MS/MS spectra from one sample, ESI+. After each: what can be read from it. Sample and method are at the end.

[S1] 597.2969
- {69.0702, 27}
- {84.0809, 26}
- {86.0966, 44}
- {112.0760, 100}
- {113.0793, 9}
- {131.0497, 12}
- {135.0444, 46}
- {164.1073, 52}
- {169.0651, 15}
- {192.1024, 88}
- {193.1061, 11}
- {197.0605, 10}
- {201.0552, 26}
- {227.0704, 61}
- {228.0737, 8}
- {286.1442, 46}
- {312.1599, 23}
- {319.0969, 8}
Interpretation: C36H41N2O6+; most likely C36H40N2O6 as [M+H]+. No structure assigned. Likely class: Benzodioxoles. Confidence 0.98. Retention time: 332 s.
Fragment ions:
  m/z 69.0702 C5H9+
  m/z 84.0809 C5H10N+
  m/z 86.0966 C5H12N+
  m/z 112.0760 C6H10NO+
  m/z 131.0497 C9H7O+
  m/z 135.0444 C8H7O2+
  m/z 164.1073 C10H14NO+
  m/z 169.0651 C12H9O+
  m/z 192.1024 C11H14NO2+
  m/z 197.0605 C13H9O2+
  m/z 201.0552 C12H9O3+
  m/z 227.0704 C14H11O3+
  m/z 286.1442 C17H20NO3+
  m/z 312.1599 C19H22NO3+
  m/z 319.0969 C20H15O4+

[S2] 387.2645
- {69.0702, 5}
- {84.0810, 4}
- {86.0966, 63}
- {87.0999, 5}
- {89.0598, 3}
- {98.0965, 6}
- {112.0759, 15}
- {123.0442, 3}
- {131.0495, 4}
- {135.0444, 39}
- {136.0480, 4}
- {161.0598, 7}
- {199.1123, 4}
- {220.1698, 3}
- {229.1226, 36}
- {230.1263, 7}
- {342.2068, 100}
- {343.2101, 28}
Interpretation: The ion is C23H35N2O3+. Likely class: Benzodioxoles. Confidence 0.94. Retention time: 331 s.
Fragment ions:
  m/z 69.0702 C5H9+
  m/z 84.0810 C5H10N+
  m/z 86.0966 C5H12N+
  m/z 98.0965 C6H12N+
  m/z 112.0759 C6H10NO+
  m/z 135.0444 C8H7O2+
  m/z 161.0598 C10H9O2+
  m/z 199.1123 C14H15O+
  m/z 229.1226 C15H17O2+
  m/z 342.2068 C21H28NO3+ (C2H7N lost)

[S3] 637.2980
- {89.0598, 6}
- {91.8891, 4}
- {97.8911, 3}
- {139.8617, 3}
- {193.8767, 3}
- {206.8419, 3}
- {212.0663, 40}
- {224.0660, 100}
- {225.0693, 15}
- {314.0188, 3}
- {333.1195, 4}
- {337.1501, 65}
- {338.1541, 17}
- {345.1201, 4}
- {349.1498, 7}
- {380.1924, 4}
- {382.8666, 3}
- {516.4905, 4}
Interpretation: No confident match or formula. Retention time: 338 s.

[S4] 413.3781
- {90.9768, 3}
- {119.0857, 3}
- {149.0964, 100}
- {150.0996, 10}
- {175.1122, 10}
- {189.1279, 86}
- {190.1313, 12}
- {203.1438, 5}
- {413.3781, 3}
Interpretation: The ion is C29H49O+. Confidence 1.00. Retention time: 393 s.
Fragment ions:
  m/z 149.0964 C10H13O+
  m/z 175.1122 C12H15O+
  m/z 189.1279 C13H17O+
  m/z 203.1438 C14H19O+
  m/z 413.3781 C29H49O+ (precursor)

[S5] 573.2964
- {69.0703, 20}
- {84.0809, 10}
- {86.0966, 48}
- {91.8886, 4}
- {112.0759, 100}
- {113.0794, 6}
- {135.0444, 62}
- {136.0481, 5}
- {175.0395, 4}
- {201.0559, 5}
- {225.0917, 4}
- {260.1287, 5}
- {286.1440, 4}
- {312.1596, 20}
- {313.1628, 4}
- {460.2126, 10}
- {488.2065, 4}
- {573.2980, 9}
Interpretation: C34H41N2O6+; most likely C34H40N2O6 as [M+H]+. No structure assigned. Likely class: Benzodioxoles. Confidence 0.99. Retention time: 335 s.
Possible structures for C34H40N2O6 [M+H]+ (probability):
  0.30 O=C(C1C=CC(c2ccc3c(c2)OCO3)C(C(=O)N2CCCCC2)C1CCc1ccc2c(c1)OCO2)N1CCCCC1
  0.11 O=C(C=CC1C(CCc2ccc3c(c2)OCO3)C(C(=O)N2CCCCC2)C1c1ccc2c(c1)OCO2)N1CCCCC1
  0.59 something else
Fragment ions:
  m/z 69.0703 C5H9+
  m/z 84.0809 C5H10N+
  m/z 86.0966 C5H12N+
  m/z 112.0759 C6H10NO+
  m/z 135.0444 C8H7O2+
  m/z 175.0395 C10H7O3+
  m/z 201.0559 C12H9O3+
  m/z 225.0917 C15H13O2+
  m/z 260.1287 C15H18NO3+
  m/z 286.1440 C17H20NO3+
  m/z 312.1596 C19H22NO3+
  m/z 460.2126 C28H30NO5+
  m/z 573.2980 C34H41N2O6+ (precursor)

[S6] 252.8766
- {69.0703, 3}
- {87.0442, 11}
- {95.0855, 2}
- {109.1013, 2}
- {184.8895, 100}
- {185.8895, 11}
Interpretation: Unassigned. Retention time: 403 s.

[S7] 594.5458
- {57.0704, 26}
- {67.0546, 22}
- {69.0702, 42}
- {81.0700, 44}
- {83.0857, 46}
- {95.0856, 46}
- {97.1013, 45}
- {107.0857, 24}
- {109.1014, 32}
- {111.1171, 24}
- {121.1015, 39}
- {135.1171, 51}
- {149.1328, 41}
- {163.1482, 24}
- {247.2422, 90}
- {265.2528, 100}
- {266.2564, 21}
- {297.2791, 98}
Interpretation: The ion is C37H72NO4+. Likely class: Fatty Acyls. Confidence 1.00. Retention time: 487 s.
Fragment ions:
  m/z 57.0704 C4H9+
  m/z 67.0546 C5H7+
  m/z 69.0702 C5H9+
  m/z 81.0700 C6H9+
  m/z 83.0857 C6H11+
  m/z 95.0856 C7H11+
  m/z 97.1013 C7H13+
  m/z 107.0857 C8H11+
  m/z 109.1014 C8H13+
  m/z 111.1171 C8H15+
  m/z 121.1015 C9H13+
  m/z 135.1171 C10H15+
  m/z 149.1328 C11H17+
  m/z 163.1482 C12H19+
  m/z 247.2422 C18H31+
  m/z 265.2528 C18H33O+
  m/z 297.2791 C19H37O2+

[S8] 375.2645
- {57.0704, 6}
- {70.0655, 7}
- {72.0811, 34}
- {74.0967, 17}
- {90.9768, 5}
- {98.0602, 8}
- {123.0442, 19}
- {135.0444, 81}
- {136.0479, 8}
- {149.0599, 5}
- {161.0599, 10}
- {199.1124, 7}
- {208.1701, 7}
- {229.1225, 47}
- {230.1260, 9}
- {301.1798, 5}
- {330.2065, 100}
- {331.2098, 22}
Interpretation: The ion is C22H35N2O3+. Likely class: Benzodioxoles. Confidence 0.95. Retention time: 319 s.
Fragment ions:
  m/z 57.0704 C4H9+
  m/z 70.0655 C4H8N+
  m/z 72.0811 C4H10N+
  m/z 74.0967 C4H12N+
  m/z 98.0602 C5H8NO+
  m/z 123.0442 C7H7O2+
  m/z 135.0444 C8H7O2+
  m/z 149.0599 C9H9O2+
  m/z 161.0599 C10H9O2+
  m/z 199.1124 C14H15O+
  m/z 208.1701 C13H22NO+
  m/z 229.1225 C15H17O2+
  m/z 301.1798 C19H25O3+ (C3H10N2 lost)
  m/z 330.2065 C20H28NO3+ (C2H7N lost)

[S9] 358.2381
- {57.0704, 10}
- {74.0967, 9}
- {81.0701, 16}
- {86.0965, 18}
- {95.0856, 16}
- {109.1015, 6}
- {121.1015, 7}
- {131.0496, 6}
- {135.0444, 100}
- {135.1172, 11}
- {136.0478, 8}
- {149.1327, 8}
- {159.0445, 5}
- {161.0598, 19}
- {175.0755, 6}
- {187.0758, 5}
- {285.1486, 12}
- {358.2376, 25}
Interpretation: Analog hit: guineensine | CC(C)CNC(=O)C=CC=CCCCCCCC=Cc1ccc2c(c1)OCO2 | [M+H]+ | delta -26.0157 | -C2H2. That gives C22H31NO3 ([M+H]+). The link is tentative. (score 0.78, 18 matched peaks). Retention time: 349 s.
Fragment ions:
  m/z 57.0704 C4H9+
  m/z 74.0967 C4H12N+
  m/z 81.0701 C6H9+
  m/z 86.0965 C5H12N+
  m/z 95.0856 C7H11+
  m/z 109.1015 C8H13+
  m/z 131.0496 C9H7O+
  m/z 135.0444 C8H7O2+
  m/z 159.0445 C10H7O2+
  m/z 161.0598 C10H9O2+
  m/z 175.0755 C11H11O2+
  m/z 187.0758 C12H11O2+
  m/z 285.1486 C18H21O3+ (C4H11N lost)
  m/z 358.2376 C22H32NO3+ (precursor)

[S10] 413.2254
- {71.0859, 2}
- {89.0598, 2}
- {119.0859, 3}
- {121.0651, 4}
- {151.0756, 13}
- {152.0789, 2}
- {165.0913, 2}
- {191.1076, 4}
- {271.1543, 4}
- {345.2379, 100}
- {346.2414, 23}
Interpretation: Unknown. Retention time: 355 s.

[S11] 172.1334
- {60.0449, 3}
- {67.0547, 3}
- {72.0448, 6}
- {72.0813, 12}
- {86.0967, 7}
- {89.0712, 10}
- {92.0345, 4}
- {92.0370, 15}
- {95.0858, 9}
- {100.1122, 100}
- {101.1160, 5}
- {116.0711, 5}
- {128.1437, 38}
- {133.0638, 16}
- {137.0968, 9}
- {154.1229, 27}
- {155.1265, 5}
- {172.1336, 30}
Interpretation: The ion is C9H18NO2+. Confidence 1.00. Retention time: 405 s.
Fragment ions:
  m/z 72.0448 C3H6NO+
  m/z 72.0813 C4H10N+
  m/z 86.0967 C5H12N+ (C4H6O2 lost)
  m/z 95.0858 C7H11+ (C2H7NO2 lost)
  m/z 100.1122 C6H14N+ (C3H4O2 lost)
  m/z 116.0711 C5H10NO2+ (C4H8 lost)
  m/z 128.1437 C8H18N+ (CO2 lost)
  m/z 137.0968 C9H13O+ (H2O + NH3 lost)
  m/z 154.1229 C9H16NO+ (H2O lost)
  m/z 172.1336 C9H18NO2+ (precursor)

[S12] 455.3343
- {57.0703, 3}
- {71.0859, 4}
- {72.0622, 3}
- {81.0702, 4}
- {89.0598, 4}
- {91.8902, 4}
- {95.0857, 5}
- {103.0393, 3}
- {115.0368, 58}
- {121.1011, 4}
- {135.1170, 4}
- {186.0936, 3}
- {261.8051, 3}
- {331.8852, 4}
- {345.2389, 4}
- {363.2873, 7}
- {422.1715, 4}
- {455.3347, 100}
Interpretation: C24H48NaO6+; most likely C24H48O6 as [M+Na]+. No structure assigned. Confidence 0.93. Retention time: 356 s.
Fragment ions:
  m/z 57.0703 C4H9+
  m/z 71.0859 C5H11+
  m/z 81.0702 C6H9+
  m/z 95.0857 C7H11+
  m/z 103.0393 C4H7O3+
  m/z 115.0368 C3H8NaO3+
  m/z 121.1011 C9H13+
  m/z 135.1170 C10H15+
  m/z 363.2873 C21H40NaO3+ (C3H8O3 lost)
  m/z 455.3347 C24H48NaO6+ (precursor)

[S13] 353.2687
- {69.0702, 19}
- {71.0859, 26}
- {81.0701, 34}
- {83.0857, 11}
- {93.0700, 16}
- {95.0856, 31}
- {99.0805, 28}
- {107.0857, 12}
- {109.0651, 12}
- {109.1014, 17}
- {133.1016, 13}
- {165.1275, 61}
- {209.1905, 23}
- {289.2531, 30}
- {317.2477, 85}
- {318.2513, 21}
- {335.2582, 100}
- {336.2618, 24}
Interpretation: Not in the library, but it fragments like FA 18:2;O offset by +56.0262 = +C3H4O. So [M+H]+ of C21H36O4. The link is tentative. Retention time: 344 s.
Fragment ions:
  m/z 69.0702 C5H9+
  m/z 71.0859 C5H11+
  m/z 81.0701 C6H9+
  m/z 83.0857 C6H11+
  m/z 93.0700 C7H9+
  m/z 95.0856 C7H11+
  m/z 99.0805 C6H11O+
  m/z 107.0857 C8H11+
  m/z 109.1014 C8H13+
  m/z 133.1016 C10H13+
  m/z 165.1275 C11H17O+
  m/z 289.2531 C20H33O+ (CH2O2 + H2O lost)
  m/z 317.2477 C21H33O2+ (2 H2O lost)
  m/z 335.2582 C21H35O3+ (H2O lost)

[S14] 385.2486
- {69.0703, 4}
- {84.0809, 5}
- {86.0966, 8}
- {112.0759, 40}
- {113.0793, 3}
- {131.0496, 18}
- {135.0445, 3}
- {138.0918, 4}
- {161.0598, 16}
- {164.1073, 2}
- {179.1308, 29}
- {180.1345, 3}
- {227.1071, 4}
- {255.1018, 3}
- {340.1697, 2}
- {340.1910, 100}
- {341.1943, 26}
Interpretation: C23H33N2O3+; most likely C23H32N2O3 as [M+H]+. No structure assigned. Likely class: Benzodioxoles. Confidence 0.95. Retention time: 323 s.
Fragment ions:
  m/z 84.0809 C5H10N+
  m/z 86.0966 C5H12N+
  m/z 112.0759 C6H10NO+
  m/z 131.0496 C9H7O+
  m/z 138.0918 C8H12NO+
  m/z 161.0598 C10H9O2+
  m/z 179.1308 C11H17NO+•
  m/z 340.1910 C21H26NO3+ (C2H7N lost)

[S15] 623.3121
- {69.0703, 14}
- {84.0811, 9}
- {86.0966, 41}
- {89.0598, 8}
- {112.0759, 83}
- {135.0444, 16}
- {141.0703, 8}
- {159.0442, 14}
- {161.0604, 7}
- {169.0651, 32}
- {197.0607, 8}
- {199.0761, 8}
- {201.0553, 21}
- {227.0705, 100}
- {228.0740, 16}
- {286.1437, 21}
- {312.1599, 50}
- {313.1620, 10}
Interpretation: The ion is C38H43N2O6+. Likely class: Benzodioxoles. Confidence 0.99. Retention time: 339 s.
Possible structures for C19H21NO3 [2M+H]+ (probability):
  0.30 Piperettine, O=C(C=CC=CC=Cc1ccc2c(c1)OCO2)N1CCCCC1
  0.70 something else
Fragment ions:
  m/z 69.0703 C5H9+
  m/z 84.0811 C5H10N+
  m/z 86.0966 C5H12N+
  m/z 112.0759 C6H10NO+
  m/z 135.0444 C8H7O2+
  m/z 141.0703 C11H9+
  m/z 159.0442 C10H7O2+
  m/z 161.0604 C10H9O2+
  m/z 169.0651 C12H9O+
  m/z 197.0607 C13H9O2+
  m/z 199.0761 C13H11O2+
  m/z 201.0553 C12H9O3+
  m/z 227.0705 C14H11O3+
  m/z 286.1437 C17H20NO3+
  m/z 312.1599 C19H22NO3+

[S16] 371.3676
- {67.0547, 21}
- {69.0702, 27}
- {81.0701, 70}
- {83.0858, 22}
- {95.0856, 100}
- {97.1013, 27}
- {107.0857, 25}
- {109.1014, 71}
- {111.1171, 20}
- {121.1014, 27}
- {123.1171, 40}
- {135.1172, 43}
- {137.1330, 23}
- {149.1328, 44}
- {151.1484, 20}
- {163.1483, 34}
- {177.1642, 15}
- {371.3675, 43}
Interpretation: The ion is C27H47+. Likely class: Steroids and steroid derivatives. Confidence 1.00. Retention time: 479 s.
Fragment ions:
  m/z 67.0547 C5H7+
  m/z 69.0702 C5H9+
  m/z 81.0701 C6H9+
  m/z 83.0858 C6H11+
  m/z 95.0856 C7H11+
  m/z 97.1013 C7H13+
  m/z 107.0857 C8H11+
  m/z 109.1014 C8H13+
  m/z 111.1171 C8H15+
  m/z 121.1014 C9H13+
  m/z 123.1171 C9H15+
  m/z 135.1172 C10H15+
  m/z 137.1330 C10H17+
  m/z 149.1328 C11H17+
  m/z 151.1484 C11H19+
  m/z 163.1483 C12H19+
  m/z 177.1642 C13H21+
  m/z 371.3675 C27H47+ (precursor)

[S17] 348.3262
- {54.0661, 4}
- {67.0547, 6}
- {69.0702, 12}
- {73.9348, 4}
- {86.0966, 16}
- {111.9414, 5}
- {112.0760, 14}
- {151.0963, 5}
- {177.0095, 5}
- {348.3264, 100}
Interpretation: The ion is C23H42NO+. Likely class: Piperidines. Confidence 1.00. Retention time: 449 s.
Fragment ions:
  m/z 67.0547 C5H7+
  m/z 69.0702 C5H9+
  m/z 86.0966 C5H12N+
  m/z 112.0760 C6H10NO+
  m/z 348.3264 C23H42NO+ (precursor)

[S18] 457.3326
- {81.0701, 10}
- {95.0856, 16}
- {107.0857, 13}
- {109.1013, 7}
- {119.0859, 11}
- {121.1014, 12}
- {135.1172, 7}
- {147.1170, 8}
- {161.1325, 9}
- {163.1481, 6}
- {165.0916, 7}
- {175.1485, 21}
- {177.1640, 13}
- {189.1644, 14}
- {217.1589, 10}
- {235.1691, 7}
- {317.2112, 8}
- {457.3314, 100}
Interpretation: C29H45O4+; most likely C29H44O4 as [M+H]+. No structure assigned. Confidence 0.96. Retention time: 324 s.
Possible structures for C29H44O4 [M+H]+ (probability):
  0.20 CC1C(O)CCC2(C)C1CCC1(C)C2C(=O)C=C2C3CC(C)(C(=O)O)CCC3(C)CCC21C
  0.12 CC12CCC(C(=O)O)CC1C1=CC(=O)C3C4(C)CCC(O)C(C)(C)C4CCC3(C)C1(C)CC2
  0.03 CC1(C(=O)O)CCC2(C)CCC3C(=CC(=O)C4C3(C)CCC3C(C)(C)C(O)CCC34C)C2C1
  0.65 something else
Fragment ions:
  m/z 81.0701 C6H9+
  m/z 95.0856 C7H11+
  m/z 107.0857 C8H11+
  m/z 109.1013 C8H13+
  m/z 119.0859 C9H11+
  m/z 121.1014 C9H13+
  m/z 135.1172 C10H15+
  m/z 147.1170 C11H15+
  m/z 161.1325 C12H17+
  m/z 163.1481 C12H19+
  m/z 165.0916 C10H13O2+
  m/z 175.1485 C13H19+
  m/z 177.1640 C13H21+
  m/z 189.1644 C14H21+
  m/z 217.1589 C15H21O+
  m/z 235.1691 C15H23O2+
  m/z 317.2112 C20H29O3+
  m/z 457.3314 C29H45O4+ (precursor)

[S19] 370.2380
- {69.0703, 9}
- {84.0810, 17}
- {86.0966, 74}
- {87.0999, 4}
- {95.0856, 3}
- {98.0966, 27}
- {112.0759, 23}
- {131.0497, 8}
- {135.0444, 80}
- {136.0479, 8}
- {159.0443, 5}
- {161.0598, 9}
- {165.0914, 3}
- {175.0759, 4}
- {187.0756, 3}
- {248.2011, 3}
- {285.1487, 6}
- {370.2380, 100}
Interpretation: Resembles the [M+H]+ spectrum of Piperolein B (O=C(CCCCCCC=Cc1ccc2c(c1)OCO2)N1CCCCC1, m/z 344.2220); the precursor differs by +C2H2. Ion C23H32NO3+, neutral C23H31NO3. Most simply C2H2 more (two carbons and a double bond), position undetermined. The link is tentative. Retention time: 363 s.
Fragment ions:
  m/z 69.0703 C5H9+
  m/z 84.0810 C5H10N+
  m/z 86.0966 C5H12N+
  m/z 95.0856 C7H11+
  m/z 98.0966 C6H12N+
  m/z 112.0759 C6H10NO+
  m/z 131.0497 C9H7O+
  m/z 135.0444 C8H7O2+
  m/z 161.0598 C10H9O2+
  m/z 175.0759 C11H11O2+
  m/z 187.0756 C12H11O2+
  m/z 248.2011 C16H26NO+
  m/z 285.1487 C18H21O3+ (C5H11N lost)
  m/z 370.2380 C23H32NO3+ (precursor)

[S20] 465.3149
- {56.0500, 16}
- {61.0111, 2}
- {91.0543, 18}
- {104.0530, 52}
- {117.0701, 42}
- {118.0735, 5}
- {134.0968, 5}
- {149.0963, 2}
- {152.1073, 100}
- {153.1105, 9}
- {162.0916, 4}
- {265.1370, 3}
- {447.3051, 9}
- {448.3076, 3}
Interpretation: Tentative composition C26H45N2O3S+. Confidence 0.61. Retention time: 349 s.
Fragment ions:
  m/z 56.0500 C3H6N+
  m/z 91.0543 C7H7+
  m/z 104.0530 C4H10NS+
  m/z 117.0701 C9H9+
  m/z 134.0968 C9H12N+
  m/z 152.1073 C9H14NO+
  m/z 162.0916 C10H12NO+
  m/z 447.3051 C26H43N2O2S+ (H2O lost)

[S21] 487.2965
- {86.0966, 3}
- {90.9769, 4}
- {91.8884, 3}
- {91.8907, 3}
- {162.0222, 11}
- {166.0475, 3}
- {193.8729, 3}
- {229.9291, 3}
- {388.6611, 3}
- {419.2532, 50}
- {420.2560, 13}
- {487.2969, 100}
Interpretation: No confident match or formula. Retention time: 351 s.

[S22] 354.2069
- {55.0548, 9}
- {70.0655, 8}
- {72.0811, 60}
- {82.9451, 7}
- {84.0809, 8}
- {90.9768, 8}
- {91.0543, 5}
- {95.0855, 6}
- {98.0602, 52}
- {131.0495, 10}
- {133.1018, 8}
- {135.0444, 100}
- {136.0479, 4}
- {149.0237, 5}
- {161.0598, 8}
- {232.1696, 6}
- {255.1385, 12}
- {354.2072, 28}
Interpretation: The ion is C22H28NO3+. Likely class: Benzodioxoles. Confidence 1.00. Retention time: 337 s.
Fragment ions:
  m/z 55.0548 C4H7+
  m/z 70.0655 C4H8N+
  m/z 72.0811 C4H10N+
  m/z 84.0809 C5H10N+
  m/z 91.0543 C7H7+
  m/z 95.0855 C7H11+
  m/z 98.0602 C5H8NO+
  m/z 131.0495 C9H7O+
  m/z 133.1018 C10H13+
  m/z 135.0444 C8H7O2+
  m/z 149.0237 C8H5O3+
  m/z 161.0598 C10H9O2+
  m/z 232.1696 C15H22NO+
  m/z 255.1385 C17H19O2+ (C5H9NO lost)
  m/z 354.2072 C22H28NO3+ (precursor)

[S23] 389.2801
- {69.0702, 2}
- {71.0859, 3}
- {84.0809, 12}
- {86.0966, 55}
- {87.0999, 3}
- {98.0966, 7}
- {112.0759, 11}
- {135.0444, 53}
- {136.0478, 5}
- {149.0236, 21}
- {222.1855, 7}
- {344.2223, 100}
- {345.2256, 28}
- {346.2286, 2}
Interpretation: C23H37N2O3+; most likely C23H33NO3 as [M+NH4]+. No structure assigned. Likely class: Benzodioxoles. Confidence 0.95. Retention time: 340 s.
Possible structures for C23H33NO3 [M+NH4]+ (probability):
  0.21 11-(1,3-benzodioxol-5-yl)-1-piperidin-1-ylundec-10-en-1-one, O=C(CCCCCCCCC=Cc1ccc2c(c1)OCO2)N1CCCCC1 (in silico)
  0.79 something else
Fragment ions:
  m/z 84.0809 C5H10N+
  m/z 86.0966 C5H12N+
  m/z 98.0966 C6H12N+
  m/z 112.0759 C6H10NO+
  m/z 135.0444 C8H7O2+
  m/z 149.0236 C8H5O3+
  m/z 222.1855 C14H24NO+
  m/z 344.2223 C21H30NO3+ (C2H7N lost)

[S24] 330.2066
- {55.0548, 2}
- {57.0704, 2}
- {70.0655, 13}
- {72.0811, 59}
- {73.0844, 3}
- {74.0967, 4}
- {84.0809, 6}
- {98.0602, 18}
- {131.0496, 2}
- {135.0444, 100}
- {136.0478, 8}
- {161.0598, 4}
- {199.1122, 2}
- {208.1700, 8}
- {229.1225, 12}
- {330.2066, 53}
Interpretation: The ion is C20H28NO3+. Likely class: Benzodioxoles. Confidence 1.00. Retention time: 318 s.
Fragment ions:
  m/z 70.0655 C4H8N+
  m/z 72.0811 C4H10N+
  m/z 84.0809 C5H10N+
  m/z 98.0602 C5H8NO+
  m/z 135.0444 C8H7O2+
  m/z 208.1700 C13H22NO+
  m/z 229.1225 C15H17O2+
  m/z 330.2066 C20H28NO3+ (precursor)

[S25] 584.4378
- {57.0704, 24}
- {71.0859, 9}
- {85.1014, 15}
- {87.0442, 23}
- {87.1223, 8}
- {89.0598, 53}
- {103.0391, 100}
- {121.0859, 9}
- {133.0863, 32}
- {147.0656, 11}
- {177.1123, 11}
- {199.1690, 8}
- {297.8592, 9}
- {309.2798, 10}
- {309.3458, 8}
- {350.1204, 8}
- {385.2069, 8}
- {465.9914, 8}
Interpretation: C29H62NO10+; most likely C29H58O10 as [M+NH4]+. No structure assigned. Likely class: Carboxylic acids and derivatives. Confidence 0.93. Retention time: 371 s.
Possible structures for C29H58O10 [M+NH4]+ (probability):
  0.23 CCCCCCCCCCCCCOCCOCCOCCOCCOCCOCCOCCOCC(=O)O
  0.77 something else
Fragment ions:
  m/z 57.0704 C4H9+
  m/z 71.0859 C5H11+
  m/z 85.1014 C6H13+
  m/z 87.0442 C4H7O2+
  m/z 89.0598 C4H9O2+
  m/z 103.0391 C4H7O3+
  m/z 121.0859 C5H13O3+
  m/z 133.0863 C6H13O3+
  m/z 147.0656 C6H11O4+
  m/z 177.1123 C8H17O4+
  m/z 199.1690 C12H23O2+
  m/z 309.2798 C20H37O2+
  m/z 385.2069 C16H33O10+

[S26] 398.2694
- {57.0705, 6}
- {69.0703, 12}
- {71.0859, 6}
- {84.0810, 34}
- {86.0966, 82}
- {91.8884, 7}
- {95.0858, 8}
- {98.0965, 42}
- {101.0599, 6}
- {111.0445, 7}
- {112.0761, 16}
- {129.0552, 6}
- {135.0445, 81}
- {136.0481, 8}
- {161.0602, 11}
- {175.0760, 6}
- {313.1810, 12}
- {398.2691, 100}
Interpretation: C25H36NO3+; most likely C25H35NO3 as [M+H]+. No structure assigned. Likely class: Benzodioxoles. Confidence 0.96. Retention time: 394 s.
Possible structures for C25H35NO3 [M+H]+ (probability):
  0.48 O=C(C=CCCCCCCCCC=Cc1ccc2c(c1)OCO2)N1CCCCC1
  0.52 something else
Fragment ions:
  m/z 57.0705 C4H9+
  m/z 69.0703 C5H9+
  m/z 71.0859 C5H11+
  m/z 84.0810 C5H10N+
  m/z 86.0966 C5H12N+
  m/z 95.0858 C7H11+
  m/z 98.0965 C6H12N+
  m/z 101.0599 C5H9O2+
  m/z 111.0445 C6H7O2+
  m/z 112.0761 C6H10NO+
  m/z 129.0552 C6H9O3+
  m/z 135.0445 C8H7O2+
  m/z 161.0602 C10H9O2+
  m/z 175.0760 C11H11O2+
  m/z 313.1810 C20H25O3+ (C5H11N lost)
  m/z 398.2691 C25H36NO3+ (precursor)

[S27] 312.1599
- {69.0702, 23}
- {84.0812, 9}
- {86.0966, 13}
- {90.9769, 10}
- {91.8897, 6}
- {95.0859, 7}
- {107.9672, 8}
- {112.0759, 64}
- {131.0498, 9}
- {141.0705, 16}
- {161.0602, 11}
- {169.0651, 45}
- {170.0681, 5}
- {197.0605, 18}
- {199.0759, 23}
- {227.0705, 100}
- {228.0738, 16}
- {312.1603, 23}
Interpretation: The ion is C19H22NO3+. Likely class: Benzodioxoles. Confidence 1.00. Retention time: 332 s.
Fragment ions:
  m/z 69.0702 C5H9+
  m/z 84.0812 C5H10N+
  m/z 86.0966 C5H12N+
  m/z 95.0859 C7H11+
  m/z 112.0759 C6H10NO+
  m/z 131.0498 C9H7O+
  m/z 141.0705 C11H9+
  m/z 161.0602 C10H9O2+
  m/z 169.0651 C12H9O+
  m/z 197.0605 C13H9O2+
  m/z 199.0759 C13H11O2+
  m/z 227.0705 C14H11O3+ (C5H11N lost)
  m/z 312.1603 C19H22NO3+ (precursor)

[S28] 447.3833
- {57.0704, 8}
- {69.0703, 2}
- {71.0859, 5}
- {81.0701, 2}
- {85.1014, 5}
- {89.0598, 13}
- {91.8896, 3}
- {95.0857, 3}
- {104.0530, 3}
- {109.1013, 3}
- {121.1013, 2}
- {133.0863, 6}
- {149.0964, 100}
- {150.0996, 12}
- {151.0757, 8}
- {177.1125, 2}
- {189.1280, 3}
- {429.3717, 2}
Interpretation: The ion is best explained as C29H51O3+. Retention time: 348 s.
Fragment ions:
  m/z 57.0704 C4H9+
  m/z 71.0859 C5H11+
  m/z 85.1014 C6H13+
  m/z 149.0964 C10H13O+
  m/z 151.0757 C9H11O2+

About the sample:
Source: Homo sapiens
MS platform: Q Exactive
Preparation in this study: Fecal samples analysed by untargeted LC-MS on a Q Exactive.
Clinical group: inflammatory bowel disease
Material: feces
Project: IBD Stool Samples Metabolomics
Keywords: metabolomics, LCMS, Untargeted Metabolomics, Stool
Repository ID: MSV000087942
